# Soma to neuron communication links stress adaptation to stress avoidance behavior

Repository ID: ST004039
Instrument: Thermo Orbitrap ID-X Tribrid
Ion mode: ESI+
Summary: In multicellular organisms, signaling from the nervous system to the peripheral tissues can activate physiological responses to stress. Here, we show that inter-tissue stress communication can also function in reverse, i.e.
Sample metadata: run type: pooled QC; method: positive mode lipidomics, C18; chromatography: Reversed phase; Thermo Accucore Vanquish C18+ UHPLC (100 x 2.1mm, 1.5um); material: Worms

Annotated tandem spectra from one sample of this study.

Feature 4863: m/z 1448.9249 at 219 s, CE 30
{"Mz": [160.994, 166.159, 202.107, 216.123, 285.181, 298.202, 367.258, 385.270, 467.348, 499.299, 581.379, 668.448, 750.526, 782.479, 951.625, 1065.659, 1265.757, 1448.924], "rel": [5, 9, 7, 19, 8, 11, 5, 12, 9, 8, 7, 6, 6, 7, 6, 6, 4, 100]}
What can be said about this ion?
No confident match or formula.

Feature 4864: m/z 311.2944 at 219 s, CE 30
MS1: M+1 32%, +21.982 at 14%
{"Mz": [69.070, 95.086, 109.101, 123.117, 149.132, 151.147], "rel": [88, 46, 100, 61, 42, 56], "label": ["C5H9+", "C7H11+", "C8H13+", "C9H15+ (loss of C11H24O2)", "C11H17+ (loss of C9H22O2)", "C11H19+ (loss of C9H20O2)"]}
What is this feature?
Ion formula C20H39O2+; adduct and structure open. (p = 0.99)

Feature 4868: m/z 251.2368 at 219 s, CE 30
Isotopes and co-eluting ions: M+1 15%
{"Mz": [69.070, 111.117, 181.158, 251.238], "rel": [100, 94, 55, 54], "label": ["C5H9+ (loss of C12H22O)", "C8H15+ (loss of C9H16O)", "C12H21O+ (loss of C5H10)", "C17H31O+ (precursor)"]}
Which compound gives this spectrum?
Ion formula C17H31O+; adduct and structure open. (p = 0.99).
Ranked candidates for C17H30O [M+H]+: bis(2,2,4,4-tetramethylcyclobutyl)methanone, CC1(C)CC(C)(C)C1C(=O)C1C(C)(C)CC1(C)C (5%); bis(2,2-dimethylcyclohexyl)methanone, CC1(C)CCCCC1C(=O)C1CCCCC1(C)C (3%); bis(1,2-dimethylcyclohexyl)methanone, CC1CCCCC1(C)C(=O)C1(C)CCCCC1C (3%); bis(2,6-dimethylcyclohexyl)methanone, CC1CCCC(C)C1C(=O)C1C(C)CCCC1C (3%); other (86%)
